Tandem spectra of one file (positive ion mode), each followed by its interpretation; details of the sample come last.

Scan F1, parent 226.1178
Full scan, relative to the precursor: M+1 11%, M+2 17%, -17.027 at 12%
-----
55.055 = 45
83.061 = 125 (C4H7N2+)
93.046 = 77 (C5H5N2+)
95.061 = 100 (C5H7N2+)
97.029 = 75
110.072 = 999 (C5H8N3+)
126.055 = 130
155.071 = 36
156.077 = 776 (C6H10N3O2+ (C4H6O lost))
173.081 = 83
180.066 = 44
180.114 = 328 (C9H14N3O+ (CH2O2 lost))
181.098 = 33
191.092 = 42
208.097 = 136
208.115 = 99
209.094 = 108
226.117 = 605 (C10H16N3O3+ precursor)
-----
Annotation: Tentative: C4:0 N-Acyl Histidine (C10H15N3O3, [M+H]+), CCCC(=O)NC(Cc1c[nH]cn1)C(=O)O, or a close isomer. Ambiguous: His-C4:0 (CCCC(=O)NC(Cc1ncc[nH]1)C(=O)O) fits too. It comes off at 337 s.

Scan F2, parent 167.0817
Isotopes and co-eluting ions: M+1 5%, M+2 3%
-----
80.050 = 12 (C5H6N+ (C3H5NO2 lost))
83.061 = 10 (C4H7N2+ (C4H4O2 lost))
93.071 = 10 (C7H9+ (CH2N2O2 lost))
94.066 = 22 (C6H8N+ (C2H3NO2 lost))
95.061 = 54 (C5H7N2+ (C3H4O2 lost))
107.061 = 37 (C6H7N2+ (C2H4O2 lost))
107.086 = 34
110.035 = 9
121.076 = 89 (C7H9N2+ (CH2O2 lost))
121.101 = 10
122.084 = 21 (C7H10N2+•)
125.071 = 40 (C6H9N2O+ (C2H2O lost))
126.044 = 10
139.086 = 22 (C7H11N2O+ (CO lost))
149.072 = 28 (C8H9N2O+ (H2O lost))
149.096 = 25
154.076 = 11
167.082 = 999 (C8H11N2O2+ precursor)
-----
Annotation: Composition C8H11N2O2+; not identified further. It comes off at 321 s.

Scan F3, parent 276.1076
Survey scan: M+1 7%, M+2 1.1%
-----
53.039 = 22
69.034 = 41 (C4H5O+)
80.050 = 23
81.034 = 38
84.045 = 74 (C4H6NO+)
96.045 = 214 (C5H6NO+)
97.029 = 45 (C5H5O2+)
98.061 = 66 (C5H8NO+)
109.029 = 31
126.055 = 180 (C6H8NO2+)
138.055 = 999 (C7H8NO2+)
144.066 = 226 (C6H10NO3+)
168.066 = 380 (C8H10NO3+)
186.076 = 359 (C8H12NO4+ (C3H6O3 lost))
276.107 = 179 (C11H18NO7+ precursor)
-----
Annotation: Composition C11H18NO7+; not identified further. Likely class: Organooxygen compounds. It comes off at 325 s.

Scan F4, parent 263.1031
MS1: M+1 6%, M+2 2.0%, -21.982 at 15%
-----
70.066 = 49 (C4H8N+)
79.055 = 24
82.053 = 61
83.061 = 69 (C4H7N2+)
95.050 = 29
107.050 = 576 (C7H7O+)
111.056 = 226 (C5H7N2O+)
116.071 = 47 (C5H10NO2+)
120.081 = 39
157.061 = 999 (C6H9N2O3+)
263.104 = 204 (C13H15N2O4+ precursor)
-----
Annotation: Best ion formula, uncertain: C13H15N2O4+. It comes off at 322 s.

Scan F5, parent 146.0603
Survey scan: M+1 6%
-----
90.056 = 28
91.055 = 17 (C7H7+ (C2HNO lost))
100.022 = 6
118.065 = 8
128.050 = 224 (C9H6N+ (H2O lost))
128.071 = 5
129.045 = 15
146.060 = 999 (C9H8NO+ precursor)
-----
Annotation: Composition C9H8NO+; not identified further. Likely class: Isoquinolines and derivatives. It comes off at 322 s.

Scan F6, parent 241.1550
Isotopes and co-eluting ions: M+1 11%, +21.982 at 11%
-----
80.050 = 57 (C5H6N+)
81.071 = 66 (C6H9+)
124.076 = 113 (C7H10NO+)
141.102 = 21
150.127 = 87 (C10H16N+ (C2H5NO3 lost))
164.071 = 81 (C9H10NO2+ (C3H11NO lost))
195.149 = 994 (C11H19N2O+ (CH2O2 lost))
223.108 = 59
227.066 = 39
241.155 = 999 (C12H21N2O3+ precursor)
-----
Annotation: C12H21N2O3+; most likely C12H20N2O3 as [M+H]+. No structure assigned. Likely class: Carboxylic acids and derivatives. It comes off at 319 s.

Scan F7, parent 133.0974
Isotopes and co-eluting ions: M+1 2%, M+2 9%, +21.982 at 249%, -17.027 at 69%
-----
55.055 = 997 (C4H7+ (CH6N2O2 lost))
55.080 = 100
58.932 = 135
61.040 = 119
72.082 = 812 (C4H10N+ (CH3NO2 lost))
73.040 = 699 (C2H5N2O+ (C3H8O lost))
73.066 = 996 (C4H9O+ (CH4N2O lost))
77.937 = 163
86.006 = 112
86.047 = 148
86.056 = 136
86.064 = 163
90.092 = 552 (C4H12NO+ (HNCO lost))
98.061 = 622 (C5H8NO+ (H2O + NH3 lost))
103.968 = 143
107.872 = 182
115.087 = 999 (C5H11N2O+ (H2O lost))
133.098 = 155 (C5H13N2O2+ precursor)
-----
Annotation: C5H13N2O2+; most likely C5H12N2O2 as [M+H]+. No structure assigned. Likely class: Carboximidic acids and derivatives. It comes off at 330 s.
Chance of each structure for C5H12N2O2 [M+H]+: 4-hydroxybutylurea, NC(=O)NCCCCO (in silico) 19%; something else 81%

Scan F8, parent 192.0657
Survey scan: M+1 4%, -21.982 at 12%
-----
85.065 = 25
86.061 = 64
105.001 = 30
115.076 = 25
128.050 = 162 (C9H6N+ (CH2O2 + H2O lost))
132.047 = 90
133.032 = 28
146.060 = 999 (C9H8NO+ (CH2O2 lost))
151.062 = 25
174.055 = 163 (C10H8NO2+ (H2O lost))
174.113 = 25
192.065 = 40 (C10H10NO3+ precursor)
-----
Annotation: [M+H]+, C10H9NO3, O=C(O)CC1C(=O)Nc2ccccc21, (2-oxo-2,3-dihydro-1H-indol-3-yl)acetic acid [level 2] Alternative with the same formula: O=C(O)Cc1c(O)[nH]c2ccccc12. Compound class: Organoheterocyclic compounds > Indoles and derivatives. It comes off at 315 s.

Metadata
Organism: Homo sapiens
MS platform: Thermo Q Exactive HF hybrid Orbitrap
Study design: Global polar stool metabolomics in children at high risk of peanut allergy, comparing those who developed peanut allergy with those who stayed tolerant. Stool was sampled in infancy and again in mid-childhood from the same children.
Material: feces
Clinical group: peanut allergic
Run details: chromatography: HILIC; SeQuant ZIC-pHILIC (150 x 2.1 mm,5um); allergic infant: Allergic 8 yrs
Project: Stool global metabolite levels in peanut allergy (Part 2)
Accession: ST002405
